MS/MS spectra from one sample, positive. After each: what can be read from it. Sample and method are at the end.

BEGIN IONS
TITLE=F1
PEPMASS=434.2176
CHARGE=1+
434.217 100 C23H32NO7+ precursor
272.164 38 C17H22NO2+
273.167 7
107.048 4 C7H7O+
70.067 3
254.153 3 C17H20NO+
145.051 3
416.205 2 C23H30NO6+ loss of H2O
127.039 2 C6H7O3+
85.027 1
255.141 1
314.180 1
274.171 1
97.028 1
203.106 1
417.206 1
END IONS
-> Ion C23H32NO7+, likely [M+H]+ of C23H31NO7; structure open. (p = 0.93). Eluted at 1.0 min.

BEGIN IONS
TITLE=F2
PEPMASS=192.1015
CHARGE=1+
192.102 100 C11H14NO2+ precursor
150.091 48 C9H12NO+ loss of C2H2O
149.084 33
134.060 31 C8H8NO+ loss of C3H6O
108.080 19 C7H10N+ loss of C4H4O2
107.072 13
106.065 6 C7H8N+ loss of C4H6O2
151.095 6
174.092 5 C11H12NO+ loss of H2O
107.049 4 C7H7O+ loss of C4H7NO
181.072 3
135.062 2
148.075 2 C9H10NO+ loss of C2H4O
132.080 2 C9H10N+ loss of C2H4O2
117.056 2
122.061 2
122.090 1
105.071 1
END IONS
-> The ion is C11H14NO2+. Likely class: Pyridines and derivatives. (p = 1.00). Eluted at 2.7 min.

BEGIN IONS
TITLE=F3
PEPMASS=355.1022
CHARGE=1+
163.039 100 C9H7O3+
135.043 13 C8H7O2+
145.029 12 C9H5O2+
164.041 8
117.033 4 C8H5O+
136.046 2
165.043 1
END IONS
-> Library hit: Chlorogenic Acid; C16H18O9; [M+H]+; C(=Cc1ccc(O)c(O)c1)C(=O)OC1CC(O)(C(=O)O)CC(O)C1O. Alternative with the same formula: Cryptochlorogenic acid (O=C(C=Cc1ccc(O)c(O)c1)OC1C(O)CC(O)(C(=O)O)CC1O). Class: Organooxygen compounds. Eluted at 2.1 min.

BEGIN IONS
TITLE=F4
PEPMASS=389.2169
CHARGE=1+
207.138 100 C13H19O2+
123.080 96 C8H11O+
149.096 79 C10H13O+
95.086 79 C7H11+
189.127 43 C13H17O+
135.117 36 C10H15+
161.132 33 C12H17+
119.085 27 C9H11+
147.117 27 C11H15+
149.132 26 C11H17+
191.143 24 C13H19O+
107.086 24 C8H11+
121.100 24 C9H13+
167.107 24 C10H15O2+
133.101 23 C10H13+
165.127 21 C11H17O+
137.096 20 C9H13O+
208.141 19
END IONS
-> Ion C19H33O8+, likely [M+H]+ of C19H32O8; structure open. (p = 0.92). Eluted at 3.2 min.

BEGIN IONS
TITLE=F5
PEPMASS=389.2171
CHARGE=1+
191.143 100 C13H19O+
149.132 94 C11H17+
209.153 71 C13H21O2+
107.085 60 C8H11+
151.111 51 C10H15O+
227.164 49 C13H23O3+
173.132 47 C13H17+
133.101 44 C10H13+
149.096 44 C10H13O+
121.101 44 C9H13+
163.147 44 C12H19+
137.096 24 C9H13O+
135.081 24 C9H11O+
167.106 24 C10H15O2+
139.112 22 C9H15O+
109.101 22 C8H13+
147.116 22 C11H15+
123.080 21 C8H11O+
END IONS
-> Ion C19H33O8+, likely [M+H]+ of C19H32O8; structure open. Likely class: Fatty Acyls. (p = 0.96). Eluted at 3.2 min.

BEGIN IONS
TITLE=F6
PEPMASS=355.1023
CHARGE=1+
163.038 100 C9H7O3+
135.044 15 C8H7O2+
145.028 12 C9H5O2+
164.042 9
117.033 4 C8H5O+
146.032 1
136.047 1
END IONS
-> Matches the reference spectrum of Chlorogenic Acid. Formula C16H18O9, ion [M+H]+, structure O=C(C=Cc1ccc(O)c(O)c1)OC1CC(O)(C(=O)O)CC(O)C1O. The isomer Cryptochlorogenic acid (O=C(C=Cc1ccc(O)c(O)c1)OC1C(O)CC(O)(C(=O)O)CC1O) fits about as well. Compound class: Organic oxygen compounds / Organooxygen compounds. Eluted at 2.2 min.

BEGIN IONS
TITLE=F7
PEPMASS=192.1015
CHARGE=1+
192.102 100 C11H14NO2+ precursor
150.091 40 C9H12NO+ loss of C2H2O
149.084 23
134.059 19 C8H8NO+ loss of C3H6O
108.081 16 C7H10N+ loss of C4H4O2
107.073 10
151.095 5
106.064 5 C7H8N+ loss of C4H6O2
174.090 4 C11H12NO+ loss of H2O
181.073 4
135.044 3 C8H7O2+ loss of C3H7N
107.047 2
118.043 2
133.063 2
148.075 2 C9H10NO+ loss of C2H4O
135.067 2
END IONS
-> The ion is C11H14NO2+. Likely class: Pyridines and derivatives. (p = 1.00). Eluted at 2.7 min.

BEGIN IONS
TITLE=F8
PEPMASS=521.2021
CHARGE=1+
131.049 100 C9H7O+
163.075 26 C10H11O2+
161.059 18 C10H9O2+
132.052 11
103.055 9 C8H7+
133.064 6 C9H9O+
137.059 5 C8H9O2+
187.075 3
164.079 3
162.063 3
175.074 2
105.069 2
147.042 2
291.100 1
311.125 1
217.086 1
104.058 1
END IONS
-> The ion is C26H33O11+. (p = 1.00). Eluted at 3.3 min.

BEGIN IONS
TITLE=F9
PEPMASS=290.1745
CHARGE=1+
107.049 100 C7H7O+
246.148 61 C15H20NO2+ loss of C2H4O
290.174 41 C17H24NO3+ precursor
272.165 14 C17H22NO2+ loss of H2O
108.052 10
217.121 10 C14H17O2+ loss of C3H7NO
247.151 9
228.137 8 C15H18NO+ loss of C2H6O2
111.080 7 C7H11O+
163.037 6
140.106 6 C8H14NO+
82.066 6 C5H8N+
121.065 4
126.091 4
84.082 3
122.095 2
182.998 2
100.074 2
END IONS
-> The ion is C17H24NO3+. (p = 0.99). Eluted at 2.2 min.

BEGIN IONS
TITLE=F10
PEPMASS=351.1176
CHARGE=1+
163.039 100 C9H7O3+
333.107 21 C16H17N2O6+ loss of H2O
135.044 18 C8H7O2+
315.097 17 C16H15N2O5+ loss of 2 H2O
145.028 15 C9H5O2+
351.122 6 C16H19N2O7+ precursor
117.031 6 C3H5N2O3+
287.102 4 C15H15N2O4+ loss of CH2O2 + H2O
269.092 4
241.098 3
245.093 3
334.113 3
316.098 3
297.081 2
261.085 2
164.043 2
259.109 2
305.112 2
END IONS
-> Level 4: C16H18N2O7 | [M+H]+. Eluted at 2.3 min.

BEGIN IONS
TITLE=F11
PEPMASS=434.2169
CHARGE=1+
434.218 100 C23H32NO7+ precursor
272.164 62 C17H22NO2+
273.170 6
107.050 5
166.125 4
END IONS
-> Ion C23H32NO7+, likely [M+H]+ of C23H31NO7; structure open. (p = 0.95). Eluted at 2.1 min.

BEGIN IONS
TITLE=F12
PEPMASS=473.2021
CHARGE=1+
207.138 100 C13H19O2+
137.095 42 C9H13O+
147.116 40 C11H15+
123.080 38 C8H11O+
189.126 35 C13H17O+
161.131 30 C12H17+
159.117 24 C12H15+
127.038 22 C6H7O3+
119.086 20 C9H11+
208.140 16
133.101 15 C10H13+
473.201 14 C22H33O11+ precursor
107.085 13 C8H11+
309.131 12 C16H21O6+
149.096 11 C10H13O+
171.116 11 C13H15+
177.125 11
145.049 10 C6H9O4+
END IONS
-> Ion C22H33O11+, likely [M+H]+ of C22H32O11; structure open. (p = 0.91). Eluted at 3.5 min.

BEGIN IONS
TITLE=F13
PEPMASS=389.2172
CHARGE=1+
191.143 100 C13H19O+
227.164 77 C13H23O3+
149.133 74 C11H17+
209.154 69 C13H21O2+
173.132 56 C13H17+
151.111 50 C10H15O+
133.100 48 C10H13+
149.096 39 C10H13O+
163.148 34 C12H19+
121.103 34
107.086 33 C8H11+
167.106 25 C10H15O2+
139.111 21 C9H15O+
137.096 21 C9H13O+
161.094 21 C11H13O+
147.116 19 C11H15+
119.086 18 C9H11+
123.081 18 C8H11O+
END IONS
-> Ion C19H33O8+, likely [M+H]+ of C19H32O8; structure open. Likely class: Fatty Acyls. (p = 0.93). Eluted at 3.1 min.

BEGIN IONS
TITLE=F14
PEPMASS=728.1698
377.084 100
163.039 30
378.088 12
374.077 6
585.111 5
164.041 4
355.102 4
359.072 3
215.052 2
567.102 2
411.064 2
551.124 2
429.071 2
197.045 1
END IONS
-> Unassigned. Eluted at 2.2 min.

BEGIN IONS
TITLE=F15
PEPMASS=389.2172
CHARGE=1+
191.142 100 C13H19O+
149.132 91 C11H17+
209.153 71 C13H21O2+
227.164 67 C13H23O3+
173.132 47 C13H17+
163.147 44 C12H19+
151.111 40 C10H15O+
107.085 40 C8H11+
149.096 39 C10H13O+
121.101 38 C9H13+
133.101 37 C10H13+
147.117 23 C11H15+
135.080 23 C9H11O+
137.096 22 C9H13O+
139.110 18 C9H15O+
167.107 17 C10H15O2+
109.100 16 C8H13+
123.080 16 C8H11O+
END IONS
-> Ion C19H33O8+, likely [M+H]+ of C19H32O8; structure open. Likely class: Fatty Acyls. (p = 0.94). Eluted at 3.1 min.

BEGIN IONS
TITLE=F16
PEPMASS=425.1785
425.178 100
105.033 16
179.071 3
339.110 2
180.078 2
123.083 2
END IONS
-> Unknown. Eluted at 1.4 min.

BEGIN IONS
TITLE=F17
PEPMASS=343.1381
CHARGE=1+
137.060 100 C8H9O2+
133.065 81 C9H9O+
165.090 27 C10H13O2+
105.070 26 C8H9+
164.015 16
138.064 7
343.134 5 C16H23O8+ precursor
END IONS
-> The ion is C16H23O8+. (p = 0.98). Eluted at 0.7 min.

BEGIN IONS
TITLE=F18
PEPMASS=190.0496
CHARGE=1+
162.054 100 C9H8NO2+ loss of CO
116.049 17 C8H6N+ loss of C2H2O3
144.044 17 C9H6NO+ loss of CH2O2
89.039 7 C7H5+
163.058 7
145.046 2
134.060 2 C8H8NO+ loss of C2O2
129.044 1
117.051 1
END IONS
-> Kynurenic acid, C10H7NO3, [M+H]+, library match (level 2). SMILES O=C(O)c1cc(O)c2ccccc2n1 Alternative with the same formula: 1-oxo-1,2-dihydroisoquinoline-3-carboxylic acid (O=C(O)c1cc2ccccc2c(=O)[nH]1). (Quinolines and derivatives). Eluted at 1.3 min.

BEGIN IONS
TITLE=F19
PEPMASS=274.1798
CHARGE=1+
274.180 100 C17H24NO2+ precursor
107.049 22 C7H7O+
256.169 19 C17H22NO+ loss of H2O
70.066 18 C4H8N+
126.091 9 C7H12NO+
136.112 8 C9H14N+
150.127 6 C10H16N+
145.064 5 C10H9O+
244.169 3 C16H22NO+ loss of CH2O
257.172 3
122.096 2 C8H12N+
167.130 2
149.119 2
134.096 2 C9H12N+
84.082 2 C5H10N+
108.053 1
148.112 1 C10H14N+
168.137 1 C10H18NO+
END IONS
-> Ion C17H24NO2+, likely [M+H]+ of C17H23NO2; structure open. (p = 0.75). Eluted at 3.1 min.

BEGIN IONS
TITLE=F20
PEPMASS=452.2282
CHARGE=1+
452.227 100 C23H34NO8+ precursor
434.218 30 C23H32NO7+ loss of H2O
435.221 10
100.076 8 C5H10NO+
290.175 6 C17H24NO3+
84.081 5 C5H10N+
107.049 4 C7H7O+
246.149 3 C15H20NO2+
272.165 2 C17H22NO2+
82.067 2
436.228 1
163.075 1 C10H11O2+
203.107 1 C13H15O2+
291.178 1
149.061 1
434.136 1
85.085 1
145.065 1
END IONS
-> Tentative composition C23H34NO8+. (p = 0.66). Eluted at 0.8 min.

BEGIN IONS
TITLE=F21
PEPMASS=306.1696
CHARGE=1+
123.043 100 C7H7O2+
262.145 44 C15H20NO3+ loss of C2H4O
306.170 36 C17H24NO4+ precursor
100.076 10 C5H10NO+
289.122 9
215.107 9 C14H15O2+ loss of C3H9NO2
288.158 8 C17H22NO3+ loss of H2O
244.130 7
215.137 7
263.145 7
84.081 5 C5H10N+
271.105 5
233.113 5
128.111 5
END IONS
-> The ion is C17H24NO4+. (p = 0.99). Eluted at 1.2 min.

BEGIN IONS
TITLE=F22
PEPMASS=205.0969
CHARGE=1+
146.059 100 C9H8NO+ loss of C2H5NO
118.065 90 C8H8N+ loss of C3H5NO2
143.072 44
144.080 44 C10H10N+ loss of CH3NO2
132.080 29 C9H10N+ loss of C2H3NO2
170.060 19 C11H8NO+ loss of H2O + NH3
142.065 19 C10H8N+ loss of CH5NO2
130.065 16 C9H8N+ indolylmethyl (quinolinium)
159.091 14 C10H11N2+ tryptophan immonium
188.069 14 C11H10NO2+ loss of NH3
115.054 12 C9H7+ loss of C2H6N2O2
117.066 11 C4H9N2O2+ loss of C7H4
147.064 9
119.068 4
91.056 4
155.059 4
145.066 3
160.076 3
END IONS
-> [M+H]+, C11H12N2O2, c1cccc2c(CC(N)C(=O)O)c[nH]c12, Tryptophan [level 2]. Class: Indoles and derivatives. Eluted at 0.9 min.

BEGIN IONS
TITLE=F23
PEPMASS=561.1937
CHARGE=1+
561.193 100 C26H34NaO12+ precursor
399.143 19
351.104 9
396.199 9
365.121 8
131.048 6 C9H7O+
400.145 5
202.062 4
237.027 3
163.075 3 C10H11O2+
161.061 2 C10H9O2+
219.064 2
558.249 2
397.199 2
175.033 2
366.123 2
352.109 1
183.103 1 C10H15O3+
END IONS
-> Ion C26H34NaO12+, likely [M+Na]+ of C26H34O12; structure open. Likely class: Lignan glycosides. (p = 0.93). Eluted at 3.4 min.
Possible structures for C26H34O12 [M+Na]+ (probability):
45% Citrusin A, COc1cc(C=CCO)ccc1OC(CO)C(O)c1ccc(OC2OC(CO)C(O)C(O)C2O)c(OC)c1
4% COc1cc(C(O)C(COC2OC(CO)C(O)C(O)C2O)Oc2ccc(C=CCO)cc2OC)ccc1O
3% COc1ccc(C=CCO)cc1OC(CO)C(O)c1ccc(OC2OC(CO)C(O)C(O)C2O)c(OC)c1
48% other

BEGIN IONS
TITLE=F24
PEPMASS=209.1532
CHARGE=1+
133.101 100 C10H13+ loss of C3H8O2
109.065 99 C7H9O+
105.070 61 C8H9+
95.049 55 C6H7O+
107.086 41 C8H11+
131.085 37 C10H11+ loss of C3H10O2
95.085 36 C7H11+
121.101 34 C9H13+ loss of C4H8O2
143.086 34 C11H11+ loss of C2H10O2
79.055 32 C6H7+
81.071 32 C6H9+
135.080 29 C9H11O+ loss of C4H10O
119.084 28 C9H11+ loss of C4H10O2
93.068 27 C7H9+
109.101 24 C8H13+
125.095 21 C8H13O+ loss of C5H8O
91.054 21 C7H7+
123.082 15 C8H11O+ loss of C5H10O
END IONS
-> The ion is C13H21O2+. (p = 1.00). Eluted at 3.4 min.

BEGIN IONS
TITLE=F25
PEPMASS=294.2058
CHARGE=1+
294.206 100 C17H28NO3+ precursor
128.107 76 C7H14NO+
276.195 30 C17H26NO2+ loss of H2O
107.050 23 C7H7O+
84.081 11 C5H10N+
129.109 6
124.113 3 C8H14N+
145.049 3
85.029 3
END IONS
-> Ion C17H28NO3+, likely [M+H]+ of C17H27NO3; structure open. (p = 0.88). Eluted at 1.7 min.

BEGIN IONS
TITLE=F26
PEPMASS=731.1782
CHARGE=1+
377.084 100
163.039 18 C9H7O3+
378.087 17
374.076 3
379.090 3
215.052 3
585.115 2
164.043 2
429.072 2
359.075 2
377.001 1
405.070 1
551.121 1
551.623 1
411.064 1
567.104 1
END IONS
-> The ion is C32H36NaO18+. Likely class: Organooxygen compounds. (p = 1.00). Eluted at 2.2 min.

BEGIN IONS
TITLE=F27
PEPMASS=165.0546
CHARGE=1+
119.049 100 C8H7O+ loss of CH2O2
91.054 89 C7H7+ loss of C2H2O3
147.044 71 C9H7O2+ loss of H2O
120.054 10
95.049 10 C6H7O+ loss of C3H2O2
105.043 8
148.048 8
129.045 6
92.060 6
91.034 5
84.962 5
65.039 5 C5H5+
77.039 4 C6H5+ loss of C3H4O3
89.040 4 C7H5+ loss of C2H4O3
END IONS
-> The ion is C9H9O3+. Likely class: Cinnamic acids and derivatives. (p = 1.00). Eluted at 2.0 min.

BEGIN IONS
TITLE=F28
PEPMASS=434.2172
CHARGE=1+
434.217 100 C23H32NO7+ precursor
272.164 48 C17H22NO2+
273.167 11
107.050 4 C7H7O+
314.179 3
163.039 3 C9H7O3+
273.021 2
137.097 1
243.137 1
85.031 1
145.029 1
97.029 1
166.119 1
274.163 1
270.147 1
108.053 1
END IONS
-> Ion C23H32NO7+, likely [M+H]+ of C23H31NO7; structure open. (p = 0.93). Eluted at 2.1 min.

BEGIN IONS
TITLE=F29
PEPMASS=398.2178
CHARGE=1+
398.218 100 C20H32NO7+ precursor
218.153 39 C14H20NO+
380.203 16 C20H30NO6+ loss of H2O
107.048 12
236.165 11 C14H22NO2+
219.160 6 C11H23O4+
70.066 4 C4H8N+
381.206 3
218.112 2
END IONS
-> Ion C20H32NO7+, likely [M+H]+ of C20H31NO7; structure open. (p = 0.98). Eluted at 0.7 min.

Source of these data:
Source given for the study: food metagenome
MS platform: maXis
Setting: solid material, frozen
Method: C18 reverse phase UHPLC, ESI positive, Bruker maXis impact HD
Food category: food_source_plant
Extract: ethanol-water (19:1)
Material: Cilantro_raw
Study: GFOP - Food - Beverage - Data set 1
